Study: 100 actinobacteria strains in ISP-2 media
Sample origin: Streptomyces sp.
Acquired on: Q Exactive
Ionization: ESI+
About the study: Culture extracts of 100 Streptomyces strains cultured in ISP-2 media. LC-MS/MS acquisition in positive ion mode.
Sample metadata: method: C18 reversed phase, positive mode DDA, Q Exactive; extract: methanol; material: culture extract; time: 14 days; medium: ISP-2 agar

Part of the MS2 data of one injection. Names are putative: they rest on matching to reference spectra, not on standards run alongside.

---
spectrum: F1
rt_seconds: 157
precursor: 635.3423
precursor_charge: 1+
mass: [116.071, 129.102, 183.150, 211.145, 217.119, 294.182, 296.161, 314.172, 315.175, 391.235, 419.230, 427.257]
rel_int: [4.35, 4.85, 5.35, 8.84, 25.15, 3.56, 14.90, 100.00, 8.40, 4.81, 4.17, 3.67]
Ion C30H47N6O9+, likely [M+H]+ of C30H46N6O9; structure open. Class: Polypeptides. Confidence 0.91.
Ranked candidates for C30H46N6O9 [M+H]+: CC(C)CC(NC(=O)C1CCCN1C(=O)C1CCC(=O)N1)C(=O)N1CCCC1C(=O)N1CCCC1C(=O)NC(C(=O)O)C(C)O (in silico) 13%; CCC(C)C(NC(=O)C1CCCN1C(=O)C1CCC(=O)N1)C(=O)N1CCCC1C(=O)N1CCCC1C(=O)NC(C(=O)O)C(C)O (in silico) 3%; something else 84%
Annotated peaks: 391.235 C20H31N4O4+; 314.172 C14H24N3O5+; 296.161 C14H22N3O4+; 211.145 C11H19N2O2+; 183.150 C10H19N2O+; 129.102 C6H13N2O+; 116.071 C5H10NO2+

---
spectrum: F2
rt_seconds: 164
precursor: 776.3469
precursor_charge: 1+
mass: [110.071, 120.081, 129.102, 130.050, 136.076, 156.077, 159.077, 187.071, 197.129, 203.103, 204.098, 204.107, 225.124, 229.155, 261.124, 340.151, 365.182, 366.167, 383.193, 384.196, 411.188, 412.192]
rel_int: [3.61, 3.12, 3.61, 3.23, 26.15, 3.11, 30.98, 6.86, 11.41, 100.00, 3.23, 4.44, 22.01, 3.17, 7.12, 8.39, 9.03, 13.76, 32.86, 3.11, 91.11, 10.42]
Ion C35H50N7O13+, likely [M+H]+ of C35H49N7O13; structure open. Class: Polypeptides. Confidence 0.92.
Ranked candidates for C35H49N7O13 [M+H]+: CC(C)CC(NC(=O)C1CCC(=O)N1)C(=O)NC(CC(=O)O)C(=O)NC(C)C(=O)NC(Cc1ccc(O)cc1)C(=O)N1CCCC1C(=O)NC(CO)C(=O)O (in silico) 10%; something else 90%
Annotated peaks: 261.124 C14H17N2O3+; 225.124 C11H17N2O3+; 197.129 C10H17N2O2+; 187.071 C7H11N2O4+; 159.077 C6H11N2O3+; 136.076 C8H10NO+

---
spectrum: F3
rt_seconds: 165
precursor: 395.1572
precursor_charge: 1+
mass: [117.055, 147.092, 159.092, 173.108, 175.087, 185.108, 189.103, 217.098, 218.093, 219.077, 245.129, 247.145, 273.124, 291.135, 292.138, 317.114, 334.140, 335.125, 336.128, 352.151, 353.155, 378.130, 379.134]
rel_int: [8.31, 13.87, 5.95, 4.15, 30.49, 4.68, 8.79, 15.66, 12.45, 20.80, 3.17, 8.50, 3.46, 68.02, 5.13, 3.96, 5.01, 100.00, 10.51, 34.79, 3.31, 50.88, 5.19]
Ion C17H23N4O7+, likely [M+H]+ of C17H22N4O7; structure open. Confidence 0.93.
Ranked candidates for C17H22N4O7 [M+H]+: Cc1cc2nc(C(=O)NC(N)=O)c(=O)n(CC(O)C(O)C(O)CO)c2cc1C (in silico) 11%; something else 89%
Annotated peaks: 378.130 C17H20N3O7+ (loss of NH3); 352.151 C16H22N3O6+ (loss of HNCO); 335.125 C16H19N2O6+ (loss of CH4N2O); 334.140 C16H20N3O5+ (loss of CH3NO2); 291.135 C15H19N2O4+; 247.145 C14H19N2O2+; 219.077 C11H11N2O3+; 218.093 C11H12N3O2+; 217.098 C12H13N2O2+; 189.103 C11H13N2O+; 185.108 C12H13N2+; 175.087 C10H11N2O+; 173.108 C11H13N2+; 159.092 C10H11N2+; 147.092 C9H11N2+; 117.055 C5H9O3+

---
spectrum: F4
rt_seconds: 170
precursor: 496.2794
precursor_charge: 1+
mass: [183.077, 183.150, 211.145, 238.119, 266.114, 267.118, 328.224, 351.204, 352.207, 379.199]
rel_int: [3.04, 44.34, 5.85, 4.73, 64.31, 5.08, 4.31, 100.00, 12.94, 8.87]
Ion C23H38N5O7+, likely [M+H]+ of C23H37N5O7; structure open. Class: Polypeptides. Confidence 0.98.
Ranked candidates for C23H37N5O7 [M+H]+: CCC(C)C(NC(=O)C1CCCN1C(=O)CNC(=O)C1CCC(=O)N1)C(=O)NC(C(=O)O)C(C)C (in silico) 15%; CC(C)CC(NC(=O)C1CCCN1C(=O)CNC(=O)C1CCC(=O)N1)C(=O)NC(C(=O)O)C(C)C (in silico) 4%; something else 81%
Annotated peaks: 379.199 C18H27N4O5+; 351.204 C17H27N4O4+; 328.224 C16H30N3O4+; 266.114 C12H16N3O4+; 238.119 C11H16N3O3+; 211.145 C11H19N2O2+; 183.150 C10H19N2O+

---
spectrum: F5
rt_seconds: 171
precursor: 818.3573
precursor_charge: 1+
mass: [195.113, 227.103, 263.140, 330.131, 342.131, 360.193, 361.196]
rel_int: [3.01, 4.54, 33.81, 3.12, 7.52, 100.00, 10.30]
Unknown.

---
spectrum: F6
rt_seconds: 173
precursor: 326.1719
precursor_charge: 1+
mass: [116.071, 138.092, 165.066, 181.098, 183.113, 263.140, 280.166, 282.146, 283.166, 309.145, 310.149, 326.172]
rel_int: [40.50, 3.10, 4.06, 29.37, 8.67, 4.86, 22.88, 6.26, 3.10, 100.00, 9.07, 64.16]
Ion C15H24N3O5+, likely [M+H]+ of C15H23N3O5; structure open. Confidence 0.75.
Annotated peaks: 326.172 precursor; 309.145 C15H21N2O5+ (loss of NH3); 282.146 C13H20N3O4+ (loss of C2H4O); 280.166 C14H22N3O3+ (loss of CH2O2); 263.140 C14H19N2O3+ (loss of CH5NO2); 183.113 C9H15N2O2+; 181.098 C9H13N2O2+; 165.066 C8H9N2O2+; 116.071 C5H10NO2+

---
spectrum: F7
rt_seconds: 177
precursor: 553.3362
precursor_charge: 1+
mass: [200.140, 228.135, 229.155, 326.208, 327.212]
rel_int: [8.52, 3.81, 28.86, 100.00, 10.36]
Ion C26H45N6O7+, likely [M+H]+ of C26H44N6O7; structure open. Class: Polypeptides. Confidence 0.98.
Ranked candidates for C26H44N6O7 [M+H]+: CCC(C)C(NC(=O)C(N)CC(N)=O)C(=O)N1CCCC1C(=O)N1CCCC1C(=O)NC(CC(C)C)C(=O)O 30%; CCC(C)C(NC(=O)C1CCCN1C(=O)C1CCCN1C(=O)C(NC(=O)C(N)CC(N)=O)C(C)CC)C(=O)O (in silico) 8%; something else 62%
Annotated peaks: 326.208 C16H28N3O4+; 229.155 C11H21N2O3+; 200.140 C9H18N3O2+

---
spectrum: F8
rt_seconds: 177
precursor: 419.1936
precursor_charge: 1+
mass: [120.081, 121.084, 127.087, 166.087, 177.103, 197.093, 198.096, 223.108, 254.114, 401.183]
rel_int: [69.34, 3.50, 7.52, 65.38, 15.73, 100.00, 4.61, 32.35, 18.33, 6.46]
Ion C20H27N4O6+, likely [M+H]+ of C20H26N4O6; structure open. Confidence 0.96.
Annotated peaks: 401.183 C20H25N4O5+ (loss of H2O); 254.114 C11H16N3O4+; 223.108 C11H15N2O3+; 197.093 C9H13N2O3+; 177.103 C10H13N2O+; 166.087 C9H12NO2+; 127.087 C6H11N2O+; 120.081 C8H10N+

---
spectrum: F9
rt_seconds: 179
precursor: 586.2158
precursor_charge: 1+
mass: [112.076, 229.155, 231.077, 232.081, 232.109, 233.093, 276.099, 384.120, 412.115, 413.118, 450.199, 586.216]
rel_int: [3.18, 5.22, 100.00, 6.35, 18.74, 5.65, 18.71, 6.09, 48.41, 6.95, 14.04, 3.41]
Not annotated.

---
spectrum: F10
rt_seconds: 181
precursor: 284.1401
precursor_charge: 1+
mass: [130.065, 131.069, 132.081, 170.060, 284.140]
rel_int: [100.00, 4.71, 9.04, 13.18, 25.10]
Putatively cyclo(L-Trp-L-Pro) (C16H17N3O2, [M+H]+): N1C(=O)C2CCCN2C(=O)C1Cc1c[nH]c2ccccc12. Belongs to Organic acids and derivatives / Carboxylic acids and derivatives.
Annotated peaks: 284.140 precursor; 170.060 C11H8NO+; 132.081 C9H10N+ (piece *Cc1c[nH]c2ccccc12); 130.065 C9H8N+ indolylmethyl (quinolinium)

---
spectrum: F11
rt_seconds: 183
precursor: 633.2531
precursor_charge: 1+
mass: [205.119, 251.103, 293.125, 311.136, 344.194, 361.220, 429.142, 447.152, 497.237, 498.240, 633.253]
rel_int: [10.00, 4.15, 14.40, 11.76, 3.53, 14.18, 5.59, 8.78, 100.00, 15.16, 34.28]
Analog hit: Mirubactin | N=C(N)NCCCC(NC(=O)c1cccc(O)c1O)C(=O)NC(CCCN(C=O)OC(=O)c1cccc(O)c1O)C(=O)O | [M+H]+ | delta +28.0313 | +C2H4. Likely C28H36N6O11, observed as [M+H]+.
Annotated peaks: 633.253 precursor; 447.152 C20H23N4O8+; 344.194 C14H26N5O5+; 311.136 C13H19N4O5+; 293.125 C13H17N4O4+

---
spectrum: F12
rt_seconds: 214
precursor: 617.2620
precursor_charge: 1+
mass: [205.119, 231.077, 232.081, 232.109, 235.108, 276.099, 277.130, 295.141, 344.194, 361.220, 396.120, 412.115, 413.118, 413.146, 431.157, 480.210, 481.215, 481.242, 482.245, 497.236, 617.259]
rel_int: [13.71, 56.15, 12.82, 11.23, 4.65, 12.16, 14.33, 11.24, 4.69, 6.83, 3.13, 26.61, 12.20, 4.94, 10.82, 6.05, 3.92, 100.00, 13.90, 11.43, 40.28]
Unknown.

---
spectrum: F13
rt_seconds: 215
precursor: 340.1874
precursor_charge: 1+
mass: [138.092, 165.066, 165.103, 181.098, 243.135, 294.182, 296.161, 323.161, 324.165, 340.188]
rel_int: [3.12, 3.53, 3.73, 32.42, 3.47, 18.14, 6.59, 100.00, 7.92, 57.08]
Ion C16H26N3O5+, likely [M+H]+ of C16H25N3O5; structure open. Confidence 0.72.
Annotated peaks: 340.188 precursor; 323.161 C16H23N2O5+ (loss of NH3); 296.161 C14H22N3O4+ (loss of C2H4O); 294.182 C15H24N3O3+ (loss of CH2O2); 181.098 C9H13N2O2+

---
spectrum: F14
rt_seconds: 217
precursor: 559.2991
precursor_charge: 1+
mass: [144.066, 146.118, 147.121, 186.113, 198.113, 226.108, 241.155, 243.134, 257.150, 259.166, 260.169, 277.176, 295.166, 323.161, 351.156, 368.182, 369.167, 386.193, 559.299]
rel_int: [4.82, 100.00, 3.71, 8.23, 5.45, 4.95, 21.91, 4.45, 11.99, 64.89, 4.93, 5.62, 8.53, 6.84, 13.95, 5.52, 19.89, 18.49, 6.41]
Not annotated.

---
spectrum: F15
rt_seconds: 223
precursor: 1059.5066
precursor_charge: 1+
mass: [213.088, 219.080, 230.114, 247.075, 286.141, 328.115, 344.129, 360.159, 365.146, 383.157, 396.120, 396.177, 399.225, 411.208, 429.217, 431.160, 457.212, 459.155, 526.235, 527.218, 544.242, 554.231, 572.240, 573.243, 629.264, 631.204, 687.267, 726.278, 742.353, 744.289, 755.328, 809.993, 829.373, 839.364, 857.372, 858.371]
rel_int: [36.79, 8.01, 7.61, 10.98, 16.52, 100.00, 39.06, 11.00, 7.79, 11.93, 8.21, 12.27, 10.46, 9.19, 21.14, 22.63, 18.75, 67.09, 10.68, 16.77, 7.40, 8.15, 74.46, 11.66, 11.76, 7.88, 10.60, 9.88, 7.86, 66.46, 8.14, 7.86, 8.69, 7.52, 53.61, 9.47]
Unassigned.

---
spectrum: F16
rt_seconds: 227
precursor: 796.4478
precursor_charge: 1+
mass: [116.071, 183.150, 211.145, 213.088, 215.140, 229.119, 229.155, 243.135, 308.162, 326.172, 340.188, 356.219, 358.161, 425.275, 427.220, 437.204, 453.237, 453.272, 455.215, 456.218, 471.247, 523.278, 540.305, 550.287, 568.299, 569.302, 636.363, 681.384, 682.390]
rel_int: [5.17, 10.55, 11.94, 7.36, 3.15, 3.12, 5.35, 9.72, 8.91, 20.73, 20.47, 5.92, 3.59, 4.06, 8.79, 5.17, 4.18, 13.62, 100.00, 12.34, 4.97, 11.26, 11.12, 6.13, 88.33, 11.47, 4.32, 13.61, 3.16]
Unknown.

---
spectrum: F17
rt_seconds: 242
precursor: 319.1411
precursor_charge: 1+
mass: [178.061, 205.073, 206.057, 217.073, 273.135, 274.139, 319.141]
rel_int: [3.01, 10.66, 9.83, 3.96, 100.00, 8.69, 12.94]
Ion C15H19N4O4+, likely [M+H]+ of C15H18N4O4; structure open. Class: Carboxylic acids and derivatives. Confidence 0.96.
Ranked candidates for C15H18N4O4 [M+H]+: CCC(C)C(NC(=O)c1ccc2nc(C)[nH]c(=O)c2n1)C(=O)O (in silico) 15%; something else 85%
Annotated peaks: 319.141 precursor; 273.135 C14H17N4O2+ (loss of CH2O2); 206.057 C9H8N3O3+; 205.073 C9H9N4O2+

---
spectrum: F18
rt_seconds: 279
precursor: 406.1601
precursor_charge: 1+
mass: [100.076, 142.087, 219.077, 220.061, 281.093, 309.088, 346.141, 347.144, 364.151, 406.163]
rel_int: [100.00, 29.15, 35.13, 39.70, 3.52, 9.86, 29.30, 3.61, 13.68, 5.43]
Ion C19H24N3O7+, likely [M+H]+ of C19H23N3O7; structure open. Class: Carboxylic acids and derivatives. Confidence 0.96.
Ranked candidates for C19H23N3O7 [M+H]+: CC(=O)N(O)CCCCC(NC(=O)c1nc(-c2ccccc2O)oc1C)C(=O)O (in silico) 15%; COC(=O)C(CCCCN(O)C=O)NC(=O)c1nc(-c2ccccc2O)oc1C 7%; COc1cc(C(=O)NC(CCCCN(O)C(C)=O)C(=O)O)nc2c(O)cccc12 (in silico) 4%; something else 74%
Annotated peaks: 406.163 precursor; 364.151 C17H22N3O6+ (loss of C2H2O); 346.141 C17H20N3O5+ (loss of C2H4O2); 309.088 C17H13N2O4+ (loss of C2H11NO3); 220.061 C11H10NO4+; 219.077 C11H11N2O3+; 142.087 C7H12NO2+; 100.076 C5H10NO+
